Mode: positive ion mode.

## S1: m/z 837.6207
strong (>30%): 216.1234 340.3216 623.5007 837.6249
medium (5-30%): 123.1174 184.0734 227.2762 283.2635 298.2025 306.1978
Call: No annotation. RT = 11.2 min Collision energy 30.

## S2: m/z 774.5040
strong (>30%): 164.0077 [C2H8NNaO4P+] 633.4841 [C40H66NaO4+ (C2H8NO4P lost)]
medium (5-30%): 95.0852 [C7H11+] 120.9663 327.2894 [C20H39O3+] 336.1660 403.8255 611.5036 [C40H67O4+ (C2H7NNaO4P lost)] 731.4595 [C40H69NaO8P+ (C2H5N lost)] 774.4953 [C42H74NNaO8P+ precursor]
Call: C42H74NNaO8P+; most likely C42H74NO8P as [M+Na]+. No structure assigned. Class: Glycerophospholipids. RT = 11.3 min Collision energy 30.

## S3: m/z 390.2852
strong (>30%): 149.0231 [C8H5O3+]
medium (5-30%): 57.0699 [C4H9+] 59.0603 71.0855 [C5H11+] 88.1121 [C5H14N+] 166.8221 167.0348 169.0857 [C9H13O3+]
weak (<5%): 80.9539
Call: The ion is C20H40NO6+. This ion alone may not settle the call. RT = 11.7 min Collision energy 30.

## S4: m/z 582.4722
strong (>30%): 368.3522 [C23H46NO2+] 582.4741 [C34H64NO6+ precursor]
medium (5-30%): 123.1168 [C9H15+] 311.2948 [C20H39O2+] 369.3558
weak (<5%): 84.1152 102.0910 166.1846 182.9531 328.1667 412.1581
Call: The ion is C34H64NO6+. RT = 11.9 min Collision energy 30.

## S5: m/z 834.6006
strong (>30%): 184.0732 [C5H15NO4P+]
Call: C48H85NO8P+; most likely C48H84NO8P as [M+H]+. No structure assigned. Class: Glycerophospholipids. RT = 12.3 min Collision energy 30.

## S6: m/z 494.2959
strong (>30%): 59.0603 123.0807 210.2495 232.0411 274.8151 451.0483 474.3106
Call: No confident match or formula. RT = 12.7 min Collision energy 30.

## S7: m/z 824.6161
strong (>30%): 184.0731 [C5H15NO4P+]
Call: The ion is C47H87NO8P+. Class: Glycerophospholipids. RT = 13.1 min Collision energy 30.

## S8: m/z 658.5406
strong (>30%): 89.0596 133.0859 177.1118 337.2738 [C21H37O3+] 361.2728 [C23H37O3+]
medium (5-30%): 81.0701 [C6H9+] 95.0843 133.1005 [C10H13+] 165.0903 [C10H13O2+] 560.2133 638.6984
Call: C41H72NO5+; most likely C41H68O5 as [M+NH4]+. No structure assigned. Class: Glycerolipids. RT = 13.7 min Collision energy 30.

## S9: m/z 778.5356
strong (>30%): 120.9661 164.0086 [C2H8NNaO4P+] 184.0734 615.5370 637.5168
medium (5-30%): 145.9992 [C4H5NO3P+] 339.2899 [C22H38NNa+•] 571.1295 735.4952
Call: The ion is C42H78NNaO8P+. Class: Glycerophospholipids. RT = 13.8 min Collision energy 30.

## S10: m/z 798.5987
strong (>30%): 184.0732 [C5H15NO4P+]
medium (5-30%): 86.0962 [C5H12N+] 146.9821 185.0772 625.5157 [C34H74O7P+ (C11H11NO lost)] 626.5204 629.5546 798.6044 [C45H85NO8P+ precursor]
weak (<5%): 201.8542 421.2521 491.3364
Call: C45H85NO8P+; most likely C45H84NO8P as [M+H]+. No structure assigned. Class: Glycerophospholipids. RT = 14.1 min Collision energy 30.

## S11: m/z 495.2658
strong (>30%): 383.1409 [C22H24O4P+ (C8H16 lost)] 439.2036 [C26H32O4P+ (C4H8 lost)] 495.2654 [C30H40O4P+ precursor]
medium (5-30%): 57.0698 [C4H9+] 327.0775 [C18H16O4P+ (C12H24 lost)] 440.2076
weak (<5%): 55.0297 383.0779 384.1446 439.1270
Call: The ion is C30H40O4P+. Class: Organic phosphoric acids and derivatives. RT = 14.3 min Collision energy 30.

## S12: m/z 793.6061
strong (>30%): 131.1176 [C6H15N2O+] 132.1382 [C7H18NO+]
medium (5-30%): 86.0960 [C5H12N+]
weak (<5%): 184.0740 [C5H15NO4P+] 289.9851 306.9557 383.8839 395.7504 597.6026 636.1238
Call: The ion is C42H86N2O9P+. This ion alone may not settle the call. RT = 14.3 min Collision energy 30.

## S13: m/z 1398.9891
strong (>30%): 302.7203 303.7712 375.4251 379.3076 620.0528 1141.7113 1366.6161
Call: Unassigned. RT = 14.4 min Collision energy 30.

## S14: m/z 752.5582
strong (>30%): 361.2740 [C23H37O3+]
medium (5-30%): 81.0700 88.1120 93.0701 [C7H9+] 95.0855 [C7H11+] 107.0855 [C8H11+] 109.1012 [C8H13+] 121.1014 [C9H13+] 135.1167 [C10H15+] 294.3160 [C20H40N+] 307.2990 392.2929 [C20H43NO4P+]
weak (<5%): 83.0861 84.9577
Call: C43H78NO7P, [M+H]+: PE O-38:5 or an isomer (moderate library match). Only the total of carbons and double bonds is known. Class: ether phosphatidylethanolamine. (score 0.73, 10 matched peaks). RT = 14.8 min Collision energy 30.

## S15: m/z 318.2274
strong (>30%): 97.0643 [C6H9O+] 99.0435 [C5H7O2+] 113.0601 [C6H9O2+] 225.1139 250.9618
Call: The ion is C16H32NO5+. RT = 14.8 min Collision energy 30.

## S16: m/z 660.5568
strong (>30%): 95.0855 [C7H11+] 109.1008 [C8H13+] 339.2885 [C21H39O3+] 361.2749 [C26H35N+•] 625.5219
medium (5-30%): 81.0697 [C6H9+]
Call: The ion is C41H74NO5+. Class: Glycerolipids. RT = 15.3 min Collision energy 30.

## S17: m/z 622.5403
strong (>30%): 325.2727 [C20H37O3+] 337.2740 [C21H37O3+]
medium (5-30%): 81.0700 [C6H9+] 88.1120 109.1015 [C8H13+] 587.5007
Call: The ion is C38H72NO5+. Class: Glycerolipids. RT = 15.5 min Collision energy 30.

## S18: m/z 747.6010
strong (>30%): 250.2527 [C17H32N+] 588.5712 [C39H74NO2+ (C2H10NO5P lost)] 606.5754
medium (5-30%): 250.2843 262.2531 [C18H32N+] 380.3520 [C24H46NO2+] 558.5679 570.5666 589.5748 605.5526 607.5810
weak (<5%): 83.0857 [C6H11+] 97.1014 [C7H13+] 362.3424
Call: C41H84N2O7P+; most likely C41H83N2O7P as [M+H]+. No structure assigned. Class: Organic phosphoric acids and derivatives. RT = 15.6 min Collision energy 30.

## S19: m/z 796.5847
strong (>30%): 655.5656 [C43H75O4+ (C2H8NO4P lost)]
medium (5-30%): 95.0858 [C7H11+] 119.0857 [C9H11+] 656.5721 [C39H79NO4P+ (C6H4O4 lost)]
weak (<5%): 93.0695 [C7H9+] 109.1014 [C8H13+] 121.1014 123.1181 131.0860 133.1014 212.7926 330.2825 338.3416 361.2750
Call: Level 3: PE 40:4 | C45H82NO8P | [M+H]+. RT = 15.6 min Collision energy 30.

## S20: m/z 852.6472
strong (>30%): 184.0732 [C5H15NO4P+]
weak (<5%): 125.0009 184.0520
Call: The ion is C49H91NO8P+. Class: Glycerophospholipids. RT = 15.7 min Collision energy 30.

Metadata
Organism: Caenorhabditis elegans
MS platform: Thermo Orbitrap ID-X Tribrid
Study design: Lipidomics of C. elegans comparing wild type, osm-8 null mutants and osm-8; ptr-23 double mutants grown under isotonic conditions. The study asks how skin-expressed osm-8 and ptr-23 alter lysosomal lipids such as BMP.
Sample metadata: material: whole worms (day 1 adults); time: day 1 adult; method: positive mode lipidomics, C18; medium: NGM plates with OP50, 51 mM NaCl; genotype: osm-8(dr170) mutant
Title: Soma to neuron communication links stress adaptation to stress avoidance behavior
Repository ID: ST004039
